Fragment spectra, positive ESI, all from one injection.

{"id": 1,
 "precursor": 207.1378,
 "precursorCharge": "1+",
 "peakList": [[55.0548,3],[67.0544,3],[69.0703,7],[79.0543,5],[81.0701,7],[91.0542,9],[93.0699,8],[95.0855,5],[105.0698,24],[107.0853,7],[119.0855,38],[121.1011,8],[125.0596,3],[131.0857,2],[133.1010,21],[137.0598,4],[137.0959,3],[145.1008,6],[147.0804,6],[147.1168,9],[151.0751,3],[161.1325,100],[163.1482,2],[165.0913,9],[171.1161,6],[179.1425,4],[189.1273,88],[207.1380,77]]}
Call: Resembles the [M+H-H2O]+ spectrum of 5-(6-Methyl-6-hydroxyheptyl)furan-2(5H)-one (CC(C)(O)CCCCCC1C=CC(=O)O1, m/z 195.1380); the precursor differs by +C. Ion formula C13H19O2+. The link is tentative. Elutes at 496 s.
Peaks:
- m/z 55.0548 C4H7+
- m/z 67.0544 C5H7+
- m/z 69.0703 C5H9+
- m/z 79.0543 C6H7+
- m/z 81.0701 C6H9+
- m/z 91.0542 C7H7+
- m/z 93.0699 C7H9+
- m/z 95.0855 C7H11+
- m/z 105.0698 C8H9+
- m/z 107.0853 C8H11+
- m/z 119.0855 C9H11+ (C4H8O2 lost)
- m/z 121.1011 C9H13+ (C4H6O2 lost)
- m/z 125.0596 C7H9O2+ (C6H10 lost)
- m/z 131.0857 C10H11+ (C3H8O2 lost)
- m/z 133.1010 C10H13+ (C3H6O2 lost)
- m/z 137.0598 C8H9O2+ (C5H10 lost)
- m/z 145.1008 C11H13+ (C2H6O2 lost)
- m/z 147.0804 C10H11O+ (C3H8O lost)
- m/z 147.1168 C11H15+ (C2H4O2 lost)
- m/z 151.0751 C9H11O2+ (C4H8 lost)
- m/z 161.1325 C12H17+ (CH2O2 lost)
- m/z 165.0913 C10H13O2+ (C3H6 lost)
- m/z 171.1161 C13H15+ (2 H2O lost)
- m/z 189.1273 C13H17O+ (H2O lost)
- m/z 207.1380 C13H19O2+ precursor

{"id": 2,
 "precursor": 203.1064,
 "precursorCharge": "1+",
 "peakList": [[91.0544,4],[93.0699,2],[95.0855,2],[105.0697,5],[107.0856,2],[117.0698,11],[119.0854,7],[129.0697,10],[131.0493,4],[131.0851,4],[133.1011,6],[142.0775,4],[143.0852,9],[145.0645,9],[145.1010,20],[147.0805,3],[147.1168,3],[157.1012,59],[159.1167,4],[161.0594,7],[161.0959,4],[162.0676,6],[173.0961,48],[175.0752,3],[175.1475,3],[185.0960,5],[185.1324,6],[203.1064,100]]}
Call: Composition C13H15O2+; not identified further. Elutes at 496 s.
Peaks:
- m/z 91.0544 C7H7+
- m/z 105.0697 C8H9+ (C5H6O2 lost)
- m/z 117.0698 C9H9+ (C4H6O2 lost)
- m/z 119.0854 C9H11+ (C4H4O2 lost)
- m/z 129.0697 C10H9+ (C3H6O2 lost)
- m/z 131.0493 C9H7O+ (C4H8O lost)
- m/z 131.0851 C10H11+ (C3H4O2 lost)
- m/z 133.1011 C10H13+ (C3H2O2 lost)
- m/z 143.0852 C11H11+ (C2H4O2 lost)
- m/z 145.0645 C10H9O+ (C3H6O lost)
- m/z 145.1010 C11H13+ (C2H2O2 lost)
- m/z 147.0805 C10H11O+ (C3H4O lost)
- m/z 147.1168 C11H15+ (C2O2 lost)
- m/z 157.1012 C12H13+ (CH2O2 lost)
- m/z 159.1167 C12H15+ (CO2 lost)
- m/z 161.0594 C10H9O2+ (C3H6 lost)
- m/z 161.0959 C11H13O+ (C2H2O lost)
- m/z 173.0961 C12H13O+ (CH2O lost)
- m/z 175.0752 C11H11O2+ (C2H4 lost)
- m/z 185.0960 C13H13O+ (H2O lost)
- m/z 203.1064 C13H15O2+ precursor

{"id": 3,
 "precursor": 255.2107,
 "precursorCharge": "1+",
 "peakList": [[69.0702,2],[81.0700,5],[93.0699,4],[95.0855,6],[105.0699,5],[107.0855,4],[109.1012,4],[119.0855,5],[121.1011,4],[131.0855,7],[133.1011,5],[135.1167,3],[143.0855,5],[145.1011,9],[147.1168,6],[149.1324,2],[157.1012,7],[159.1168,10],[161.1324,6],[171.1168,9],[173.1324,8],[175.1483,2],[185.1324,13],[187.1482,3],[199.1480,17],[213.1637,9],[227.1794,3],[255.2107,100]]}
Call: Composition C19H27+; not identified further. Elutes at 497 s.
Peaks:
- m/z 69.0702 C5H9+
- m/z 81.0700 C6H9+
- m/z 93.0699 C7H9+
- m/z 95.0855 C7H11+
- m/z 105.0699 C8H9+
- m/z 107.0855 C8H11+
- m/z 109.1012 C8H13+
- m/z 119.0855 C9H11+
- m/z 121.1011 C9H13+
- m/z 131.0855 C10H11+
- m/z 133.1011 C10H13+
- m/z 135.1167 C10H15+
- m/z 143.0855 C11H11+
- m/z 145.1011 C11H13+
- m/z 147.1168 C11H15+
- m/z 149.1324 C11H17+
- m/z 157.1012 C12H13+ (C7H14 lost)
- m/z 159.1168 C12H15+ (C7H12 lost)
- m/z 161.1324 C12H17+ (C7H10 lost)
- m/z 171.1168 C13H15+ (C6H12 lost)
- m/z 173.1324 C13H17+ (C6H10 lost)
- m/z 175.1483 C13H19+ (C6H8 lost)
- m/z 185.1324 C14H17+ (C5H10 lost)
- m/z 187.1482 C14H19+ (C5H8 lost)
- m/z 199.1480 C15H19+ (C4H8 lost)
- m/z 213.1637 C16H21+ (C3H6 lost)
- m/z 227.1794 C17H23+ (C2H4 lost)
- m/z 255.2107 C19H27+ precursor

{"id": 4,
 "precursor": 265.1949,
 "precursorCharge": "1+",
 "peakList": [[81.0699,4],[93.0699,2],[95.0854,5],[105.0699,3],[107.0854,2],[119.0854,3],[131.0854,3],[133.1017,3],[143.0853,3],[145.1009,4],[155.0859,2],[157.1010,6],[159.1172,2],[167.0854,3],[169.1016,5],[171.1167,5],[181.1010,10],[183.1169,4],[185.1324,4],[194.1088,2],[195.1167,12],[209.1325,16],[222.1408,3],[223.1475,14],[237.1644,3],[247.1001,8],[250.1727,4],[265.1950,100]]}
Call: Composition C20H25+; not identified further. Elutes at 498 s.
Peaks:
- m/z 81.0699 C6H9+
- m/z 93.0699 C7H9+
- m/z 95.0854 C7H11+
- m/z 105.0699 C8H9+
- m/z 107.0854 C8H11+
- m/z 119.0854 C9H11+
- m/z 131.0854 C10H11+
- m/z 133.1017 C10H13+
- m/z 143.0853 C11H11+
- m/z 145.1009 C11H13+
- m/z 155.0859 C12H11+
- m/z 157.1010 C12H13+
- m/z 159.1172 C12H15+
- m/z 167.0854 C13H11+ (C7H14 lost)
- m/z 169.1016 C13H13+ (C7H12 lost)
- m/z 171.1167 C13H15+ (C7H10 lost)
- m/z 181.1010 C14H13+ (C6H12 lost)
- m/z 183.1169 C14H15+ (C6H10 lost)
- m/z 185.1324 C14H17+ (C6H8 lost)
- m/z 194.1088 C15H14+•
- m/z 195.1167 C15H15+ (C5H10 lost)
- m/z 209.1325 C16H17+ (C4H8 lost)
- m/z 222.1408 C17H18+•
- m/z 223.1475 C17H19+ (C3H6 lost)
- m/z 237.1644 C18H21+ (C2H4 lost)
- m/z 265.1950 C20H25+ precursor

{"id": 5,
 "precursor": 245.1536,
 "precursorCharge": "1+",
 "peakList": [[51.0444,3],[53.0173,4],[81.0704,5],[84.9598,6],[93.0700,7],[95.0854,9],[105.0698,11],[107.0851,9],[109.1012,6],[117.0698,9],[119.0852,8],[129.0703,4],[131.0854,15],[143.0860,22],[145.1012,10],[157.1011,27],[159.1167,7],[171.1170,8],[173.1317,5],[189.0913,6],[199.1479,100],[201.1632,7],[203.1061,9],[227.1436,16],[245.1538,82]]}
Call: Composition C16H21O2+; not identified further. Elutes at 498 s.
Peaks:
- m/z 81.0704 C6H9+
- m/z 93.0700 C7H9+
- m/z 95.0854 C7H11+
- m/z 105.0698 C8H9+
- m/z 107.0851 C8H11+
- m/z 109.1012 C8H13+
- m/z 117.0698 C9H9+
- m/z 119.0852 C9H11+
- m/z 129.0703 C10H9+
- m/z 131.0854 C10H11+
- m/z 143.0860 C11H11+
- m/z 145.1012 C11H13+
- m/z 157.1011 C12H13+ (C4H8O2 lost)
- m/z 159.1167 C12H15+ (C4H6O2 lost)
- m/z 171.1170 C13H15+ (C3H6O2 lost)
- m/z 173.1317 C13H17+ (C3H4O2 lost)
- m/z 189.0913 C12H13O2+ (C4H8 lost)
- m/z 199.1479 C15H19+ (CH2O2 lost)
- m/z 201.1632 C15H21+ (CO2 lost)
- m/z 203.1061 C13H15O2+ (C3H6 lost)
- m/z 227.1436 C16H19O+ (H2O lost)
- m/z 245.1538 C16H21O2+ precursor
Possible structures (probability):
- Fenestrel, CCC1C(c2ccccc2)=CCC(C(=O)O)C1C as [M+H]+: 12%
- C=C1CCCC2(C)CC3OC(=O)C4(CC4)C3CC12O as [M+H-H2O]+: 4%
- something else: 84%

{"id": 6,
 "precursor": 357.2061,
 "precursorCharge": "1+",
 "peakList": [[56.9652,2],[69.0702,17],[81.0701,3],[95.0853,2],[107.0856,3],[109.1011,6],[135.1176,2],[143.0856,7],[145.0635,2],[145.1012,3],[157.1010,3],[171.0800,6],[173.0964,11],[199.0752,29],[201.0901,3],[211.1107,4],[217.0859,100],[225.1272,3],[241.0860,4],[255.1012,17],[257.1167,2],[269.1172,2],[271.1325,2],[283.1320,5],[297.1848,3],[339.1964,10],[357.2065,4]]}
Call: Composition C22H29O4+; not identified further. Elutes at 499 s.
Peaks:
- m/z 69.0702 C5H9+
- m/z 109.1011 C8H13+
- m/z 143.0856 C11H11+
- m/z 171.0800 C12H11O+
- m/z 173.0964 C12H13O+
- m/z 199.0752 C13H11O2+
- m/z 211.1107 C15H15O+
- m/z 217.0859 C13H13O3+
- m/z 255.1012 C16H15O3+
- m/z 283.1320 C18H19O3+ (C4H10O lost)
- m/z 339.1964 C22H27O3+ (H2O lost)
- m/z 357.2065 C22H29O4+ precursor

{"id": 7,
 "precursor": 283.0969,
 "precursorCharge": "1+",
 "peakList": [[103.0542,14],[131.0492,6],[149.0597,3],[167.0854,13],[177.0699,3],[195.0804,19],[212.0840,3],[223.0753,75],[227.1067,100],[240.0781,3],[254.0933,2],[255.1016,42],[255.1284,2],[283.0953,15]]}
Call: Composition C17H15O4+; not identified further. Elutes at 507 s.
Peaks:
- m/z 103.0542 C8H7+
- m/z 131.0492 C9H7O+
- m/z 167.0854 C13H11+
- m/z 195.0804 C14H11O+ (C3H4O3 lost)
- m/z 223.0753 C15H11O2+ (C2H4O2 lost)
- m/z 227.1067 C15H15O2+ (C2O2 lost)
- m/z 255.1016 C16H15O3+ (CO lost)
- m/z 283.0953 C17H15O4+ precursor

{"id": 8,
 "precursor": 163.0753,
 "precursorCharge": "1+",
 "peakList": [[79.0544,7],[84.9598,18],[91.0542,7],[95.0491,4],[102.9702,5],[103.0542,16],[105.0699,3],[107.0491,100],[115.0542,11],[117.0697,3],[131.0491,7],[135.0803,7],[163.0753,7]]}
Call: Composition C10H11O2+; not identified further. Elutes at 509 s.
Peaks:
- m/z 79.0544 C6H7+ (C4H4O2 lost)
- m/z 91.0542 C7H7+ (C3H4O2 lost)
- m/z 103.0542 C8H7+ (C2H4O2 lost)
- m/z 107.0491 C7H7O+ (C3H4O lost)
- m/z 115.0542 C9H7+ (CH4O2 lost)
- m/z 131.0491 C9H7O+ (CH4O lost)
- m/z 135.0803 C9H11O+ (CO lost)
- m/z 163.0753 C10H11O2+ precursor

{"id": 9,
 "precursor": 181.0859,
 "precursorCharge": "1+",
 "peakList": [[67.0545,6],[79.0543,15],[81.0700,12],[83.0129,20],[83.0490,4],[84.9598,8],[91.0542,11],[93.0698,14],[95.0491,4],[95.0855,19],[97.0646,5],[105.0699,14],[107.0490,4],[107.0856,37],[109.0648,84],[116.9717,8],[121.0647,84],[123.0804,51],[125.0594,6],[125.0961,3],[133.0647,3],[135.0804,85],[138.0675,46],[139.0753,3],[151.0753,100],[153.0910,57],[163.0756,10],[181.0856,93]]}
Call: Composition C10H13O3+; not identified further. Elutes at 514 s.
Peaks:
- m/z 67.0545 C5H7+
- m/z 79.0543 C6H7+
- m/z 81.0700 C6H9+
- m/z 83.0129 C4H3O2+ (C6H10O lost)
- m/z 91.0542 C7H7+ (C3H6O3 lost)
- m/z 93.0698 C7H9+ (C3H4O3 lost)
- m/z 95.0491 C6H7O+ (C4H6O2 lost)
- m/z 95.0855 C7H11+ (C3H2O3 lost)
- m/z 97.0646 C6H9O+ (C4H4O2 lost)
- m/z 105.0699 C8H9+ (C2H4O3 lost)
- m/z 107.0490 C7H7O+ (C3H6O2 lost)
- m/z 107.0856 C8H11+ (C2H2O3 lost)
- m/z 109.0648 C7H9O+ (C3H4O2 lost)
- m/z 121.0647 C8H9O+ (C2H4O2 lost)
- m/z 123.0804 C8H11O+ (C2H2O2 lost)
- m/z 125.0594 C7H9O2+ (C3H4O lost)
- m/z 135.0804 C9H11O+ (CH2O2 lost)
- m/z 138.0675 C8H10O2+•
- m/z 151.0753 C9H11O2+ (CH2O lost)
- m/z 153.0910 C9H13O2+ (CO lost)
- m/z 163.0756 C10H11O2+ (H2O lost)
- m/z 181.0856 C10H13O3+ precursor

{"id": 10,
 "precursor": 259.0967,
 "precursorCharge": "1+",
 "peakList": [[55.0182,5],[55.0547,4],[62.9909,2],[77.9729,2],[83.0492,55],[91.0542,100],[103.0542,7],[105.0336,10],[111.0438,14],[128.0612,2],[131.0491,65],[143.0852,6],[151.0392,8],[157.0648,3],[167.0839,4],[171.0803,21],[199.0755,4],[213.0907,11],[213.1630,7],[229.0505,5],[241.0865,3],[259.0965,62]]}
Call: Composition C15H15O4+; not identified further. Elutes at 518 s.
Peaks:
- m/z 55.0182 C3H3O+
- m/z 83.0492 C5H7O+
- m/z 91.0542 C7H7+
- m/z 103.0542 C8H7+
- m/z 105.0336 C7H5O+
- m/z 111.0438 C6H7O2+
- m/z 131.0491 C9H7O+
- m/z 143.0852 C11H11+
- m/z 151.0392 C8H7O3+
- m/z 171.0803 C12H11O+ (C3H4O3 lost)
- m/z 199.0755 C13H11O2+ (C2H4O2 lost)
- m/z 213.0907 C14H13O2+ (CH2O2 lost)
- m/z 229.0505 C13H9O4+ (C2H6 lost)
- m/z 259.0965 C15H15O4+ precursor

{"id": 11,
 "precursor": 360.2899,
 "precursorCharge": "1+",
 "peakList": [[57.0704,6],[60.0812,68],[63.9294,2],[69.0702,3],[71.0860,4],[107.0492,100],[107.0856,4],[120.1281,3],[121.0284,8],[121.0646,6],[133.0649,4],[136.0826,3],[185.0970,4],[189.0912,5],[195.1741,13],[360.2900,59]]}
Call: Composition C23H38NO2+; not identified further. Elutes at 519 s.
Peaks:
- m/z 57.0704 C4H9+
- m/z 60.0812 C3H10N+
- m/z 107.0492 C7H7O+
- m/z 107.0856 C8H11+
- m/z 121.0284 C7H5O2+
- m/z 121.0646 C8H9O+
- m/z 185.0970 C13H13O+
- m/z 189.0912 C12H13O2+
- m/z 195.1741 C13H23O+
- m/z 360.2900 C23H38NO2+ precursor

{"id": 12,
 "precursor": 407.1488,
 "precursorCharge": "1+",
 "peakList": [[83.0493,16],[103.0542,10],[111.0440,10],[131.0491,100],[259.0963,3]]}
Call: Composition C24H23O6+; not identified further. Elutes at 520 s.
Peaks:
- m/z 83.0493 C5H7O+
- m/z 103.0542 C8H7+
- m/z 111.0440 C6H7O2+
- m/z 131.0491 C9H7O+
Possible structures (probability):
- O=C(C=Cc1ccccc1)OC1COC2C(OC(=O)C=Cc3ccccc3)COC12 as [M+H]+: 11%
- bis[(E)-3-phenylprop-2-enoyl] hexanedioate, O=C(C=Cc1ccccc1)OC(=O)CCCCC(=O)OC(=O)C=Cc1ccccc1 as [M+H]+: 9%
- COC1OCC(OC(=O)C=Cc2ccccc2)C(O)C1OC(=O)C=Cc1ccccc1 as [M+H-H2O]+: 4%
- something else: 76%

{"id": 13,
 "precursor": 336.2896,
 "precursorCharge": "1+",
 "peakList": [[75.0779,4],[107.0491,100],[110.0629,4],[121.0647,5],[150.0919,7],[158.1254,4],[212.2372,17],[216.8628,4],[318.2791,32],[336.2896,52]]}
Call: Ion C21H38NO2+, likely [M+H]+ of C21H37NO2; structure open. Elutes at 520 s.
Peaks:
- m/z 107.0491 C7H7O+
- m/z 121.0647 C8H9O+
- m/z 150.0919 C9H12NO+
- m/z 212.2372 C14H30N+
- m/z 318.2791 C21H36NO+ (H2O lost)
- m/z 336.2896 C21H38NO2+ precursor

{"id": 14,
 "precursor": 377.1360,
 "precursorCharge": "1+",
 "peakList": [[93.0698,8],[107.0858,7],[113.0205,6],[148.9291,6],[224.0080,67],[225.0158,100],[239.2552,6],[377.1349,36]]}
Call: Ion C21H22NaO5+, likely [M+Na]+ of C21H22O5; structure open. Elutes at 528 s.
Peaks:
- m/z 93.0698 C7H9+
- m/z 107.0858 C8H11+
- m/z 113.0205 C3H6NaO3+
- m/z 225.0158 C11H6NaO4+
- m/z 377.1349 C21H22NaO5+ precursor
Possible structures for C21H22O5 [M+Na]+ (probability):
- Notopterol, CC(C)=CC(O)CC(C)=CCOc1c2ccoc2cc2oc(=O)ccc12: 12%
- Lansiumarin C, C=C(C)C(O)CCC(C)=CCOc1c2occc2cc2ccc(=O)oc12: 9%
- CC=C(COc1c2ccoc2cc2oc(=O)ccc12)CC(O)C=C(C)C: 6%
- Epoxybergamottin, CC(=CCOc1c2ccoc2cc2oc(=O)ccc12)CCC1OC1(C)C: 5%
- CC(=CCOc1c2occc2cc2ccc(=O)oc12)CCC1OC1(C)C: 5%
- something else: 63%

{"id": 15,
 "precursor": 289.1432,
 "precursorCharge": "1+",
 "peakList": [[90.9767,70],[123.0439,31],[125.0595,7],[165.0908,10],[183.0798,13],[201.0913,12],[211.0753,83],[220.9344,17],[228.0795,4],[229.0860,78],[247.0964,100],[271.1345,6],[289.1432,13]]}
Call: Ion C17H21O4+, likely [M+H]+ of C17H20O4; structure open. Elutes at 536 s.
Peaks:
- m/z 123.0439 C7H7O2+
- m/z 125.0595 C7H9O2+
- m/z 165.0908 C10H13O2+
- m/z 183.0798 C13H11O+
- m/z 201.0913 C13H13O2+ (C4H8O2 lost)
- m/z 211.0753 C14H11O2+ (C3H10O2 lost)
- m/z 229.0860 C14H13O3+ (C3H8O lost)
- m/z 247.0964 C14H15O4+ (C3H6 lost)
- m/z 289.1432 C17H21O4+ precursor

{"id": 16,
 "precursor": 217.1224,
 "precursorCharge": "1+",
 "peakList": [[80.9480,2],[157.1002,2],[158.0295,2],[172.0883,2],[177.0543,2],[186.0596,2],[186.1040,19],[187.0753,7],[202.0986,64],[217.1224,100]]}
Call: Composition C14H17O2+; not identified further. Elutes at 540 s.
Peaks:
- m/z 186.1040 C13H14O+•
- m/z 187.0753 C12H11O2+ (C2H6 lost)
- m/z 202.0986 C13H14O2+•
- m/z 217.1224 C14H17O2+ precursor

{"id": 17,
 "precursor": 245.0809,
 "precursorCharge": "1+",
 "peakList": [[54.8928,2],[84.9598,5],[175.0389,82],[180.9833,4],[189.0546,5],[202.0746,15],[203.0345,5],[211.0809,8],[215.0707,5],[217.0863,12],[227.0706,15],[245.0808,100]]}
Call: Ion C14H13O4+, likely [M+H]+ of C14H12O4; structure open. Elutes at 541 s.
Peaks:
- m/z 175.0389 C10H7O3+ (C4H6O lost)
- m/z 189.0546 C11H9O3+ (C3H4O lost)
- m/z 203.0345 C11H7O4+ (C3H6 lost)
- m/z 215.0707 C13H11O3+ (CH2O lost)
- m/z 217.0863 C13H13O3+ (CO lost)
- m/z 227.0706 C14H11O3+ (H2O lost)
- m/z 245.0808 C14H13O4+ precursor

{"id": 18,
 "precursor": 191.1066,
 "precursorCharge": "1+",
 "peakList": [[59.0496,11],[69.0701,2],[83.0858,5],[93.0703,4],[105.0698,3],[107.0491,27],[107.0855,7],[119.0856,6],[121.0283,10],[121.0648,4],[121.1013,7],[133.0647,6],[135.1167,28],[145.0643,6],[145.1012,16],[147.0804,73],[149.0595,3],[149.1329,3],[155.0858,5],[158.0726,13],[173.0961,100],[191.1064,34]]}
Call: Composition C12H15O2+; not identified further. Elutes at 541 s.
Peaks:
- m/z 59.0496 C3H7O+
- m/z 83.0858 C6H11+
- m/z 93.0703 C7H9+ (C5H6O2 lost)
- m/z 107.0491 C7H7O+ (C5H8O lost)
- m/z 107.0855 C8H11+ (C4H4O2 lost)
- m/z 119.0856 C9H11+ (C3H4O2 lost)
- m/z 121.0283 C7H5O2+ (C5H10 lost)
- m/z 121.0648 C8H9O+ (C4H6O lost)
- m/z 121.1013 C9H13+ (C3H2O2 lost)
- m/z 133.0647 C9H9O+ (C3H6O lost)
- m/z 135.1167 C10H15+ (C2O2 lost)
- m/z 145.0643 C10H9O+ (C2H6O lost)
- m/z 145.1012 C11H13+ (CH2O2 lost)
- m/z 147.0804 C10H11O+ (C2H4O lost)
- m/z 155.0858 C12H11+ (2 H2O lost)
- m/z 158.0726 C11H10O+•
- m/z 173.0961 C12H13O+ (H2O lost)
- m/z 191.1064 C12H15O2+ precursor

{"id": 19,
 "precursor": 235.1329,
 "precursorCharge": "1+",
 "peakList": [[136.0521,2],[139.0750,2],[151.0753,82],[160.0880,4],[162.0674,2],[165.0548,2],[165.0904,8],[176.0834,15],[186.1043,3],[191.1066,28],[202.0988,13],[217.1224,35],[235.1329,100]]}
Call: Composition C14H19O3+; not identified further. Elutes at 542 s.
Peaks:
- m/z 151.0753 C9H11O2+ (C5H8O lost)
- m/z 165.0904 C10H13O2+ (C4H6O lost)
- m/z 176.0834 C11H12O2+•
- m/z 191.1066 C12H15O2+ (C2H4O lost)
- m/z 202.0988 C13H14O2+•
- m/z 217.1224 C14H17O2+ (H2O lost)
- m/z 235.1329 C14H19O3+ precursor

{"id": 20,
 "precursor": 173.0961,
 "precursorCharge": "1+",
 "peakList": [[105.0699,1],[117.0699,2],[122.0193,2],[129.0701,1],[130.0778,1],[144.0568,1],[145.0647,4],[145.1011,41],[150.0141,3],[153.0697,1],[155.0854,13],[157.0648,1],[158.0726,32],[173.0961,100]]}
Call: Composition C12H13O+; not identified further. May be an in-source fragment of scan 18. Elutes at 542 s.
Peaks:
- m/z 145.0647 C10H9O+ (C2H4 lost)
- m/z 145.1011 C11H13+ (CO lost)
- m/z 155.0854 C12H11+ (H2O lost)
- m/z 158.0726 C11H10O+•
- m/z 173.0961 C12H13O+ precursor

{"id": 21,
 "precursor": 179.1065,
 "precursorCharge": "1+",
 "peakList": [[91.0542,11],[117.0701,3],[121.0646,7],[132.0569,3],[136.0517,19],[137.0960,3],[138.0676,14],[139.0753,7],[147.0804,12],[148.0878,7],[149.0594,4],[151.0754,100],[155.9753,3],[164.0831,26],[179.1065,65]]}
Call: Composition C11H15O2+; not identified further. Elutes at 545 s.
Peaks:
- m/z 91.0542 C7H7+ (C4H8O2 lost)
- m/z 121.0646 C8H9O+ (C3H6O lost)
- m/z 136.0517 C8H8O2+•
- m/z 138.0676 C8H10O2+•
- m/z 139.0753 C8H11O2+ (C3H4 lost)
- m/z 147.0804 C10H11O+ (CH4O lost)
- m/z 151.0754 C9H11O2+ (C2H4 lost)
- m/z 164.0831 C10H12O2+•
- m/z 179.1065 C11H15O2+ precursor

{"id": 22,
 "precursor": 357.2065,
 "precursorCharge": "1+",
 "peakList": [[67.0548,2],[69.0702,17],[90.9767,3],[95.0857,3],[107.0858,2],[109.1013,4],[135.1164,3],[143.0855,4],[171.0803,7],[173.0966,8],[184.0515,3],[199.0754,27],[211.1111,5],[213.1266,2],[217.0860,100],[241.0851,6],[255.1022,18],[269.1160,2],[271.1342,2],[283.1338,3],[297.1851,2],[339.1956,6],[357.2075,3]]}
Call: Composition C22H29O4+; not identified further. Elutes at 551 s.
Peaks:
- m/z 69.0702 C5H9+
- m/z 109.1013 C8H13+
- m/z 171.0803 C12H11O+
- m/z 173.0966 C12H13O+
- m/z 199.0754 C13H11O2+
- m/z 211.1111 C15H15O+
- m/z 217.0860 C13H13O3+
- m/z 241.0851 C15H13O3+
- m/z 255.1022 C16H15O3+
- m/z 339.1956 C22H27O3+ (H2O lost)
- m/z 357.2075 C22H29O4+ precursor

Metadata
MS platform: Q Exactive
Preparation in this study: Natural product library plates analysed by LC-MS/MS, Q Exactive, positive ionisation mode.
Material: natural product library plate
Method: Q Exactive, positive mode
Project: NIH NPAC ACONN Natural Products - Q-Exactive - Positive
